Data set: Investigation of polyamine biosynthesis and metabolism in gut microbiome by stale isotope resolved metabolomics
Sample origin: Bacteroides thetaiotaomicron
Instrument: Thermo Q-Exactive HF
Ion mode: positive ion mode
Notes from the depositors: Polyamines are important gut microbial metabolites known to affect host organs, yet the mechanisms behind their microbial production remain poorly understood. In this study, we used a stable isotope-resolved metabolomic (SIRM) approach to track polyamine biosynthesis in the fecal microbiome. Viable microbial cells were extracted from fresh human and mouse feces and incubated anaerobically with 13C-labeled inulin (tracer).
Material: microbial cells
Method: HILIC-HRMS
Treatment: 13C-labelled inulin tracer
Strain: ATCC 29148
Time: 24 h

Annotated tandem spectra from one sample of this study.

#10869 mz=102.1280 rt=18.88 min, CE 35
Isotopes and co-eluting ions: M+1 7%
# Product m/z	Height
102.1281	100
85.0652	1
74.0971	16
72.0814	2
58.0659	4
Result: C6H16N+; most likely C6H15N as [M+H]+. No structure assigned. Likely class: Organonitrogen compounds.
Ranked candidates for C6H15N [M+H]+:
  Triethylamine, CCN(CC)CC: 0.45
  something else: 0.55
Peak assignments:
  58.0659: C3H8N+
  72.0814: C4H10N+
  74.0971: C4H12N+
  102.1281: C6H16N+ (precursor)

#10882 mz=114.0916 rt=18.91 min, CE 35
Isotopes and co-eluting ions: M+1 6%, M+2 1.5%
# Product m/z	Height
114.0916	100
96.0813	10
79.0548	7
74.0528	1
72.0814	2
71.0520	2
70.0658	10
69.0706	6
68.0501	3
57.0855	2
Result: Ion formula C6H12NO+; adduct and structure open.
Peak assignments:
  68.0501: C4H6N+
  69.0706: C5H9+
  70.0658: C4H8N+
  72.0814: C4H10N+
  79.0548: C6H7+
  96.0813: C6H10N+
  114.0916: C6H12NO+ (precursor)

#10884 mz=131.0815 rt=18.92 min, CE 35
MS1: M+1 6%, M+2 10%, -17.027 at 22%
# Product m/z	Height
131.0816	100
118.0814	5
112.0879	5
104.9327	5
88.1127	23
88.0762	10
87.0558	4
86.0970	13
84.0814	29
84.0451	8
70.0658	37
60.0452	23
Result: Ion formula C5H11N2O2+; adduct and structure open.
Peak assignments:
  60.0452: C2H6NO+
  70.0658: C4H8N+
  84.0451: C4H6NO+
  87.0558: C3H7N2O+
  88.0762: C4H10NO+
  131.0816: C5H11N2O2+ (precursor)

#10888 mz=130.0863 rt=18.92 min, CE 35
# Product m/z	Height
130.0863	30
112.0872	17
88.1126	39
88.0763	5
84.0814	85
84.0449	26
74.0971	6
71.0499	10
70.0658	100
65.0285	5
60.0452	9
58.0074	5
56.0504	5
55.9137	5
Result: C6H12NO2+; most likely C6H11NO2 as [M+H]+. No structure assigned.
Ranked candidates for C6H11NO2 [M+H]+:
  4-Acetamidobutanal, CC(=O)NCCCC=O: 0.11
  3-iminohexanoic acid, CCCC(=N)CC(=O)O: 0.03
  O=C(O)CC1CCCN1: 0.03
  something else: 0.83
Peak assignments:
  56.0504: C3H6N+
  60.0452: C2H6NO+
  70.0658: C4H8N+
  71.0499: C4H7O+
  74.0971: C4H12N+
  84.0449: C4H6NO+
  84.0814: C5H10N+
  88.0763: C4H10NO+
  130.0863: C6H12NO2+ (precursor)

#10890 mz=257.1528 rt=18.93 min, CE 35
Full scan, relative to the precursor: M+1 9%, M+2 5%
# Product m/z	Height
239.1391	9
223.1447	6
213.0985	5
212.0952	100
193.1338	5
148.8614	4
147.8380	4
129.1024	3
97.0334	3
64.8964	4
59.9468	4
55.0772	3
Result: Unassigned.

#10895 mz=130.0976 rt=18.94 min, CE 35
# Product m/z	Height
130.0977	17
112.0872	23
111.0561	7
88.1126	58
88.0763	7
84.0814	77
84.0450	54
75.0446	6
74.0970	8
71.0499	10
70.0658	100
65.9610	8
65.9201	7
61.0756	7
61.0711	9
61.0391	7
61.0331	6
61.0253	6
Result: Ion formula C5H12N3O+; adduct and structure open. Possibly formed in the source.
Peak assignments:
  61.0756: C2H9N2+
  70.0658: C4H8N+
  71.0499: C4H7O+
  74.0970: C4H12N+
  84.0450: C4H6NO+
  88.0763: C4H10NO+
  112.0872: C5H10N3+
  130.0977: C5H12N3O+ (precursor)

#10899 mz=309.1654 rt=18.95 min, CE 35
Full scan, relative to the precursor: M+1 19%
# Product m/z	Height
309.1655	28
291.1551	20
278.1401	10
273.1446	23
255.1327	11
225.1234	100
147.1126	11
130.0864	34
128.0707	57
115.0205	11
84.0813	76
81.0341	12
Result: C12H24N2O7, [M+H]+: fructosyl-lysine or an isomer (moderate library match). NC(CCCCNCC(=O)C(O)C(O)C(O)CO)C(=O)O. (Organic acids and derivatives / Carboxylic acids and derivatives).
Peak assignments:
  81.0341: C5H5O+
  84.0813: C5H10N+
  128.0707: C6H10NO2+
  130.0864: C6H12NO2+
  147.1126: C6H15N2O2+
  225.1234: C11H17N2O3+
  273.1446: C12H21N2O5+
  291.1551: C12H23N2O6+
  309.1655: C12H25N2O7+ (precursor)

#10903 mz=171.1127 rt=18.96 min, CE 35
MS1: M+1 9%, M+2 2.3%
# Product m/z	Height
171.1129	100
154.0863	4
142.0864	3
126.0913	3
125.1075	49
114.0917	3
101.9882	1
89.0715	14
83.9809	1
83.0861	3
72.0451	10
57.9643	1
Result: Ion formula C8H15N2O2+; adduct and structure open.
Peak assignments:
  72.0451: C3H6NO+
  83.0861: C6H11+
  89.0715: C3H9N2O+
  114.0917: C6H12NO+
  125.1075: C7H13N2+
  126.0913: C7H12NO+
  142.0864: C7H12NO2+
  154.0863: C8H12NO2+
  171.1129: C8H15N2O2+ (precursor)
